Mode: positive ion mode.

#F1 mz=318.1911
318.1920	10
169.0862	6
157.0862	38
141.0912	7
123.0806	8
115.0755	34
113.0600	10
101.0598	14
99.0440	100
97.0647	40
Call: Ion formula C15H28NO6+; adduct and structure open. (p = 0.99). tR 106 s.
Peak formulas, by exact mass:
97.0647: C6H9O+
99.0440: C5H7O2+
101.0598: C5H9O2+
113.0600: C6H9O2+
115.0755: C6H11O2+
123.0806: C8H11O+ (C7H17NO5 lost)
141.0912: C8H13O2+ (C7H15NO4 lost)
157.0862: C8H13O3+ (C7H15NO3 lost)
169.0862: C9H13O3+ (C6H15NO3 lost)
318.1920: precursor

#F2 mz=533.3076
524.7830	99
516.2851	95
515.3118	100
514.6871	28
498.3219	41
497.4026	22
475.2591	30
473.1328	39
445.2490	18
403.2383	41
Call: Unassigned. tR 64 s.

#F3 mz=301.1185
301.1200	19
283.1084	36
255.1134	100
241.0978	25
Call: Ion C16H17N2O4+, likely [M+H]+ of C16H16N2O4; structure open. (p = 0.86). tR 139 s.
Ranked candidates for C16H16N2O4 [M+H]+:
5% C=CC1=C(C)C(=CC2=C(C)C(=CCC(=O)O)C(=O)N2)NC1=O (in silico)
5% C=CC1=C(C)C(=O)NC1=CC1=C(C)C(=CCC(=O)O)C(=O)N1 (in silico)
90% not listed
Peak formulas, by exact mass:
241.0978: C14H13N2O2+ (C2H4O2 lost)
255.1134: C15H15N2O2+ (CH2O2 lost)
283.1084: C16H15N2O3+ (H2O lost)
301.1200: precursor

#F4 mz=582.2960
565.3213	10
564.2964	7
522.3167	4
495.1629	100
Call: Unknown. tR 277 s.

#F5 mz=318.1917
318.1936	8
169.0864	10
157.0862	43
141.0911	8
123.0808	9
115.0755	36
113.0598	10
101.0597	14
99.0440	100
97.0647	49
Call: Ion formula C15H28NO6+; adduct and structure open. (p = 0.98). tR 240 s.
Peak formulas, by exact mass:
97.0647: C6H9O+
99.0440: C5H7O2+
101.0597: C5H9O2+
113.0598: C6H9O2+
115.0755: C6H11O2+
123.0808: C8H11O+ (C7H17NO5 lost)
141.0911: C8H13O2+ (C7H15NO4 lost)
157.0862: C8H13O3+ (C7H15NO3 lost)
169.0864: C9H13O3+ (C6H15NO3 lost)
318.1936: precursor

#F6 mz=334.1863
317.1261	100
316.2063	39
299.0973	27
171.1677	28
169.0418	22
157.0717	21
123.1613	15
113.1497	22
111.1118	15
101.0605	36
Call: No confident match or formula. tR 43 s.

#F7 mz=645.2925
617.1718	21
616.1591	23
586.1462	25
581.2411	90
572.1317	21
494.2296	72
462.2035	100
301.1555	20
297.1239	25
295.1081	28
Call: Ion C35H41N4O8+, likely [M+H]+ of C35H40N4O8; structure open. Likely class: Tetrapyrroles and derivatives. (p = 0.94). tR 143 s.
Ranked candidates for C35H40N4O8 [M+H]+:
6% C=CC1=C(C)C(CC2=NC(=C3c4[nH]c(Cc5[nH]c(C=O)c(C)c5CCO)c(C)c4C(=O)C3C(=O)OC)C(CCC(=O)O)C2C)NC1=O
4% C=CC1=C(C)C(=C(OC)c2[nH]c(C(OC)c3[nH]c(C=C4NC(=O)C(C)=C4C=C)c(C)c3CCC(=O)O)c(CCC(=O)O)c2C)NC1=O
90% not listed
Peak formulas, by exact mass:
295.1081: C17H15N2O3+
297.1239: C17H17N2O3+
301.1555: C17H21N2O3+
462.2035: C26H28N3O5+ (C9H13NO3 lost)
494.2296: C27H32N3O6+ (C8H9NO2 lost)
581.2411: C33H33N4O6+ (C2H8O2 lost)

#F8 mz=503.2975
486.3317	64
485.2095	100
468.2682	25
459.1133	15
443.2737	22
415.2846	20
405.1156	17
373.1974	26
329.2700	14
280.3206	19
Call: Not annotated. tR 103 s.

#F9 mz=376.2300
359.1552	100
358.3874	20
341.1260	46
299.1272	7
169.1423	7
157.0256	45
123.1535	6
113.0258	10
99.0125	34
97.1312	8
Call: No annotation. tR 96 s.

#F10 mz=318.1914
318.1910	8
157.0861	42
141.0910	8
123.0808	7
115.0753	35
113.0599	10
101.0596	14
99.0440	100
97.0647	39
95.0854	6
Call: Ion C15H28NO6+, likely [M+NH4]+ of C15H24O6; structure open. (p = 0.93). tR 3 s.
Peak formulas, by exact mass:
95.0854: C7H11+
97.0647: C6H9O+
99.0440: C5H7O2+
101.0596: C5H9O2+
113.0599: C6H9O2+
115.0753: C6H11O2+
123.0808: C8H11O+ (C7H17NO5 lost)
141.0910: C8H13O2+ (C7H15NO4 lost)
157.0861: C8H13O3+ (C7H15NO3 lost)
318.1910: precursor

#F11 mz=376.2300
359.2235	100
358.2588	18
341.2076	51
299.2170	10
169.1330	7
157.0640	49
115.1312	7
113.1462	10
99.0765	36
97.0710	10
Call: Unknown. tR 110 s.

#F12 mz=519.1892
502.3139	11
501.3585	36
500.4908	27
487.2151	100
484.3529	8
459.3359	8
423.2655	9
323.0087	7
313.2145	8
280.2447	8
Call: Not annotated. tR 266 s.

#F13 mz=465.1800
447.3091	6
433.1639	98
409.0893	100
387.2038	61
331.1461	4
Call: No confident match or formula. tR 244 s.

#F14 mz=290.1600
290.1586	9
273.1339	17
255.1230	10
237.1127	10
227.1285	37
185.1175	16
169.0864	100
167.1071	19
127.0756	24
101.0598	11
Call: Ion C13H24NO6+, likely [M+NH4]+ of C13H20O6; structure open. (p = 0.92). tR 61 s.
Ranked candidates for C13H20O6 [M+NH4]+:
5% 6,8-dioxotridecanedioic acid, O=C(O)CCCCC(=O)CC(=O)CCCCC(=O)O
3% CCC1CC(=O)OC(C)CC(=O)OC(C)CC(=O)O1
3% CC(C)(CC(=O)CC(=O)CC(C)(C)C(=O)O)C(=O)O (in silico)
89% not listed
Peak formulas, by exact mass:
101.0598: C5H9O2+ (C8H15NO4 lost)
127.0756: C7H11O2+ (C6H13NO4 lost)
167.1071: C10H15O2+ (C3H9NO4 lost)
169.0864: C9H13O3+ (C4H11NO3 lost)
185.1175: C10H17O3+ (C3H7NO3 lost)
227.1285: C12H19O4+ (CH5NO2 lost)
237.1127: C13H17O4+ (2 H2O + NH3 lost)
255.1230: C13H19O5+ (H2O + NH3 lost)
273.1339: C13H21O6+ (NH3 lost)
290.1586: precursor

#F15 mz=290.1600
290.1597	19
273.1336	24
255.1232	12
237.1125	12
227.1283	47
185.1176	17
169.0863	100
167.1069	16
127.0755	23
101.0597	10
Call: Ion C13H24NO6+, likely [M+NH4]+ of C13H20O6; structure open. (p = 0.91). tR 97 s.
Ranked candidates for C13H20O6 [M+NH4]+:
5% 6,8-dioxotridecanedioic acid, O=C(O)CCCCC(=O)CC(=O)CCCCC(=O)O
3% CCC1CC(=O)OC(C)CC(=O)OC(C)CC(=O)O1
3% CC(C)(CC(=O)CC(=O)CC(C)(C)C(=O)O)C(=O)O (in silico)
89% not listed
Peak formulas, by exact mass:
101.0597: C5H9O2+ (C8H15NO4 lost)
127.0755: C7H11O2+ (C6H13NO4 lost)
167.1069: C10H15O2+ (C3H9NO4 lost)
169.0863: C9H13O3+ (C4H11NO3 lost)
185.1176: C10H17O3+ (C3H7NO3 lost)
227.1283: C12H19O4+ (CH5NO2 lost)
237.1125: C13H17O4+ (2 H2O + NH3 lost)
255.1232: C13H19O5+ (H2O + NH3 lost)
273.1336: C13H21O6+ (NH3 lost)
290.1597: precursor

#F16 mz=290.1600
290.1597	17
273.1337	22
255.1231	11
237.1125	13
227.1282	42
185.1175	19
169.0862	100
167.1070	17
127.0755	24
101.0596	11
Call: Ion C13H24NO6+, likely [M+NH4]+ of C13H20O6; structure open. (p = 0.91). tR 73 s.
Ranked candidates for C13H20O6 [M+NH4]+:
5% 6,8-dioxotridecanedioic acid, O=C(O)CCCCC(=O)CC(=O)CCCCC(=O)O
3% CCC1CC(=O)OC(C)CC(=O)OC(C)CC(=O)O1
3% CC(C)(CC(=O)CC(=O)CC(C)(C)C(=O)O)C(=O)O (in silico)
89% not listed
Peak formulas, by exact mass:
101.0596: C5H9O2+ (C8H15NO4 lost)
127.0755: C7H11O2+ (C6H13NO4 lost)
167.1070: C10H15O2+ (C3H9NO4 lost)
169.0862: C9H13O3+ (C4H11NO3 lost)
185.1175: C10H17O3+ (C3H7NO3 lost)
227.1282: C12H19O4+ (CH5NO2 lost)
237.1125: C13H17O4+ (2 H2O + NH3 lost)
255.1231: C13H19O5+ (H2O + NH3 lost)
273.1337: C13H21O6+ (NH3 lost)
290.1597: precursor

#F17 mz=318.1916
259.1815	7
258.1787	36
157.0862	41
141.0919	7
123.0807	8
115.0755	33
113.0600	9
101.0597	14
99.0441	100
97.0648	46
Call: Ion C15H28NO6+, likely [M+NH4]+ of C15H24O6; structure open. (p = 0.92). tR 205 s.
Peak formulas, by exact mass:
97.0648: C6H9O+
99.0441: C5H7O2+
101.0597: C5H9O2+
113.0600: C6H9O2+
115.0755: C6H11O2+
123.0807: C8H11O+ (C7H17NO5 lost)
141.0919: C8H13O2+ (C7H15NO4 lost)
157.0862: C8H13O3+ (C7H15NO3 lost)

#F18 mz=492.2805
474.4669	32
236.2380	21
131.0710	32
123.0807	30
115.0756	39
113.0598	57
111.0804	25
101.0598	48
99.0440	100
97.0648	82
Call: Ion formula C23H42NO10+; adduct and structure open. (p = 0.95). tR 232 s.
Peak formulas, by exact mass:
97.0648: C6H9O+
99.0440: C5H7O2+
101.0598: C5H9O2+
111.0804: C7H11O+
113.0598: C6H9O2+
115.0756: C6H11O2+
123.0807: C8H11O+
131.0710: C6H11O3+
236.2380: C16H30N+

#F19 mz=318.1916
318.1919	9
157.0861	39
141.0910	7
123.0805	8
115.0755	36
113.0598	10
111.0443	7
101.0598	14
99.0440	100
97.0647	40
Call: Ion C15H28NO6+, likely [M+NH4]+ of C15H24O6; structure open. (p = 0.93). tR 120 s.
Peak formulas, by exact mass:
97.0647: C6H9O+
99.0440: C5H7O2+
101.0598: C5H9O2+
111.0443: C6H7O2+
113.0598: C6H9O2+
115.0755: C6H11O2+
123.0805: C8H11O+ (C7H17NO5 lost)
141.0910: C8H13O2+ (C7H15NO4 lost)
157.0861: C8H13O3+ (C7H15NO3 lost)
318.1919: precursor

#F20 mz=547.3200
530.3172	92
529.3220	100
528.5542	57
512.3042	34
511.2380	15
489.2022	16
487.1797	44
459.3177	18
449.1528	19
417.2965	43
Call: Unknown. tR 109 s.

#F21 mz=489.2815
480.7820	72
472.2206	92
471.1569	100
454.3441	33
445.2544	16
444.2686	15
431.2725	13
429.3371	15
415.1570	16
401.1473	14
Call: No annotation. tR 5 s.

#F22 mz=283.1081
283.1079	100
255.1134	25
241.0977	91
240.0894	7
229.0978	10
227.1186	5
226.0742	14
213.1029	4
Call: Best ion formula, uncertain: C16H15N2O3+. This ion alone may not settle the call. (p = 0.89). tR 144 s.
Peak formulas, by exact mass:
213.1029: C13H13N2O+ (C3H2O2 lost)
226.0742: C13H10N2O2+•
227.1186: C14H15N2O+ (C2O2 lost)
229.0978: C13H13N2O2+ (C3H2O lost)
241.0977: C14H13N2O2+ (C2H2O lost)
255.1134: C15H15N2O2+ (CO lost)
283.1079: precursor

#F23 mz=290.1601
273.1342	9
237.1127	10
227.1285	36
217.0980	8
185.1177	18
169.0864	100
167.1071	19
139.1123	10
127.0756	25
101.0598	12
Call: Ion formula C13H24NO6+; adduct and structure open. (p = 0.99). tR 137 s.
Peak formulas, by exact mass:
101.0598: C5H9O2+ (C8H15NO4 lost)
127.0756: C7H11O2+ (C6H13NO4 lost)
139.1123: C9H15O+ (C4H9NO5 lost)
167.1071: C10H15O2+ (C3H9NO4 lost)
169.0864: C9H13O3+ (C4H11NO3 lost)
185.1177: C10H17O3+ (C3H7NO3 lost)
227.1285: C12H19O4+ (CH5NO2 lost)
237.1127: C13H17O4+ (2 H2O + NH3 lost)
273.1342: C13H21O6+ (NH3 lost)

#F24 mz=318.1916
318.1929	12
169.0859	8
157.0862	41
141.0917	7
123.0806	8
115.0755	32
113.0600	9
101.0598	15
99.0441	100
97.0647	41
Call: Ion C15H28NO6+, likely [M+NH4]+ of C15H24O6; structure open. (p = 0.93). tR 23 s.
Peak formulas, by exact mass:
97.0647: C6H9O+
99.0441: C5H7O2+
101.0598: C5H9O2+
113.0600: C6H9O2+
115.0755: C6H11O2+
123.0806: C8H11O+ (C7H17NO5 lost)
141.0917: C8H13O2+ (C7H15NO4 lost)
157.0862: C8H13O3+ (C7H15NO3 lost)
169.0859: C9H13O3+ (C6H15NO3 lost)
318.1929: precursor

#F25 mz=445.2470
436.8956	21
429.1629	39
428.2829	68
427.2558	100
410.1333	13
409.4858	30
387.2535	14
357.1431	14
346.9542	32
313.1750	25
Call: Unassigned. tR 282 s.

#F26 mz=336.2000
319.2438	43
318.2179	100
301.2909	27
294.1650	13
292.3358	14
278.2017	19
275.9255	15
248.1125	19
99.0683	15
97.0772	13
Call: No annotation. tR 88 s.

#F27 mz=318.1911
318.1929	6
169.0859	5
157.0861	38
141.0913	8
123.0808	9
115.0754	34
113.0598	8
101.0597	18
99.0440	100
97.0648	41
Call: Ion formula C15H28NO6+; adduct and structure open. (p = 0.99). tR 69 s.
Peak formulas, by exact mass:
97.0648: C6H9O+
99.0440: C5H7O2+
101.0597: C5H9O2+
113.0598: C6H9O2+
115.0754: C6H11O2+
123.0808: C8H11O+ (C7H17NO5 lost)
141.0913: C8H13O2+ (C7H15NO4 lost)
157.0861: C8H13O3+ (C7H15NO3 lost)
169.0859: C9H13O3+ (C6H15NO3 lost)
318.1929: precursor

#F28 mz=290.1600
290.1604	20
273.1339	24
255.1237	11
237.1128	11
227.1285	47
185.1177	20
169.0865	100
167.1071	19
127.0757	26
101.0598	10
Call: Ion formula C13H24NO6+; adduct and structure open. (p = 0.99). tR 113 s.
Peak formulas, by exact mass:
101.0598: C5H9O2+ (C8H15NO4 lost)
127.0757: C7H11O2+ (C6H13NO4 lost)
167.1071: C10H15O2+ (C3H9NO4 lost)
169.0865: C9H13O3+ (C4H11NO3 lost)
185.1177: C10H17O3+ (C3H7NO3 lost)
227.1285: C12H19O4+ (CH5NO2 lost)
237.1128: C13H17O4+ (2 H2O + NH3 lost)
255.1237: C13H19O5+ (H2O + NH3 lost)
273.1339: C13H21O6+ (NH3 lost)
290.1604: precursor

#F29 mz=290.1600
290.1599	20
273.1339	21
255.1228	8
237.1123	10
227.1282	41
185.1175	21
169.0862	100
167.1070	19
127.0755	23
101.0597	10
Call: Ion formula C13H24NO6+; adduct and structure open. (p = 0.99). tR 38 s.
Peak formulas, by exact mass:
101.0597: C5H9O2+ (C8H15NO4 lost)
127.0755: C7H11O2+ (C6H13NO4 lost)
167.1070: C10H15O2+ (C3H9NO4 lost)
169.0862: C9H13O3+ (C4H11NO3 lost)
185.1175: C10H17O3+ (C3H7NO3 lost)
227.1282: C12H19O4+ (CH5NO2 lost)
237.1123: C13H17O4+ (2 H2O + NH3 lost)
255.1228: C13H19O5+ (H2O + NH3 lost)
273.1339: C13H21O6+ (NH3 lost)
290.1599: precursor

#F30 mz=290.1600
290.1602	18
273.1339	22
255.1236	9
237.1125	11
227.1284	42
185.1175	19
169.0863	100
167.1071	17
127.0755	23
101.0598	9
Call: Ion C13H24NO6+, likely [M+NH4]+ of C13H20O6; structure open. (p = 0.91). tR 47 s.
Ranked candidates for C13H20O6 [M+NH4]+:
5% 6,8-dioxotridecanedioic acid, O=C(O)CCCCC(=O)CC(=O)CCCCC(=O)O
3% CCC1CC(=O)OC(C)CC(=O)OC(C)CC(=O)O1
3% CC(C)(CC(=O)CC(=O)CC(C)(C)C(=O)O)C(=O)O (in silico)
89% not listed
Peak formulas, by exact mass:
101.0598: C5H9O2+ (C8H15NO4 lost)
127.0755: C7H11O2+ (C6H13NO4 lost)
167.1071: C10H15O2+ (C3H9NO4 lost)
169.0863: C9H13O3+ (C4H11NO3 lost)
185.1175: C10H17O3+ (C3H7NO3 lost)
227.1284: C12H19O4+ (CH5NO2 lost)
237.1125: C13H17O4+ (2 H2O + NH3 lost)
255.1236: C13H19O5+ (H2O + NH3 lost)
273.1339: C13H21O6+ (NH3 lost)
290.1602: precursor

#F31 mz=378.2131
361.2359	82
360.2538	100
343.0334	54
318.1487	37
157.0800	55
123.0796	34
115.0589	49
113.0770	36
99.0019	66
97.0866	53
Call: No annotation. tR 285 s.

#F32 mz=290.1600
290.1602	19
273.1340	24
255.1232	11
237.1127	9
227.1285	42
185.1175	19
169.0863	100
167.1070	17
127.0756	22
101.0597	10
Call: Ion C13H24NO6+, likely [M+NH4]+ of C13H20O6; structure open. (p = 0.91). tR 128 s.
Ranked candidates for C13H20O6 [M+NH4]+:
5% 6,8-dioxotridecanedioic acid, O=C(O)CCCCC(=O)CC(=O)CCCCC(=O)O
3% CCC1CC(=O)OC(C)CC(=O)OC(C)CC(=O)O1
3% CC(C)(CC(=O)CC(=O)CC(C)(C)C(=O)O)C(=O)O (in silico)
89% not listed
Peak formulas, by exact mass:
101.0597: C5H9O2+ (C8H15NO4 lost)
127.0756: C7H11O2+ (C6H13NO4 lost)
167.1070: C10H15O2+ (C3H9NO4 lost)
169.0863: C9H13O3+ (C4H11NO3 lost)
185.1175: C10H17O3+ (C3H7NO3 lost)
227.1285: C12H19O4+ (CH5NO2 lost)
237.1127: C13H17O4+ (2 H2O + NH3 lost)
255.1232: C13H19O5+ (H2O + NH3 lost)
273.1340: C13H21O6+ (NH3 lost)
290.1602: precursor

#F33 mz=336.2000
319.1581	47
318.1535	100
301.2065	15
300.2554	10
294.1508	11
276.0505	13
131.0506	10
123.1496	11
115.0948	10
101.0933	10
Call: No annotation. tR 236 s.

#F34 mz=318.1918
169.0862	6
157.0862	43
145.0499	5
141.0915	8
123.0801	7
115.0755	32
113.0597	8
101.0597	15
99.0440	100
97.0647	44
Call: Ion C15H28NO6+, likely [M+NH4]+ of C15H24O6; structure open. (p = 0.93). tR 218 s.
Peak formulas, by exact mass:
97.0647: C6H9O+
99.0440: C5H7O2+
101.0597: C5H9O2+
113.0597: C6H9O2+
115.0755: C6H11O2+
123.0801: C8H11O+ (C7H17NO5 lost)
141.0915: C8H13O2+ (C7H15NO4 lost)
145.0499: C6H9O4+ (C9H19NO2 lost)
157.0862: C8H13O3+ (C7H15NO3 lost)
169.0862: C9H13O3+ (C6H15NO3 lost)

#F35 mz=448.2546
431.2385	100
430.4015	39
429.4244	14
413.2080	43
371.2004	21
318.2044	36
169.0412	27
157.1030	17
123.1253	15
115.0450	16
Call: Unassigned. tR 225 s.

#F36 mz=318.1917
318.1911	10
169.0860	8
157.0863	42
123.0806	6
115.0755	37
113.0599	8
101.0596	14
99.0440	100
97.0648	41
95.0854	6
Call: Ion formula C15H28NO6+; adduct and structure open. (p = 0.99). tR 14 s.
Peak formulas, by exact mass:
95.0854: C7H11+
97.0648: C6H9O+
99.0440: C5H7O2+
101.0596: C5H9O2+
113.0599: C6H9O2+
115.0755: C6H11O2+
123.0806: C8H11O+ (C7H17NO5 lost)
157.0863: C8H13O3+ (C7H15NO3 lost)
169.0860: C9H13O3+ (C6H15NO3 lost)
318.1911: precursor

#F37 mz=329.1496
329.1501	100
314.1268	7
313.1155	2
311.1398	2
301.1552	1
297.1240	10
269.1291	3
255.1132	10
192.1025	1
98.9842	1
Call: Ion formula C18H21N2O4+; adduct and structure open. (p = 0.94). tR 147 s.
Peak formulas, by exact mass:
192.1025: C11H14NO2+ (C7H7NO2 lost)
255.1132: C15H15N2O2+ (C3H6O2 lost)
269.1291: C16H17N2O2+ (C2H4O2 lost)
297.1240: C17H17N2O3+ (CH4O lost)
301.1552: C17H21N2O3+ (CO lost)
311.1398: C18H19N2O3+ (H2O lost)
314.1268: C17H18N2O4+•
329.1501: precursor

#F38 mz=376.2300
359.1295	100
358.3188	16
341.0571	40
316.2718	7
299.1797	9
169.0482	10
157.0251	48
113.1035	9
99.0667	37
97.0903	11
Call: No annotation. tR 30 s.

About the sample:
Source: Homo sapiens
Mass spectrometer: LTQ Velos ETD
Study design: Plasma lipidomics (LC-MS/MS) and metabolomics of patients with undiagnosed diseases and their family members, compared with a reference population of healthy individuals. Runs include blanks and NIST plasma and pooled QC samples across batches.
Method: LC-MS/MS lipidomics, positive mode
Material: blood plasma
Title: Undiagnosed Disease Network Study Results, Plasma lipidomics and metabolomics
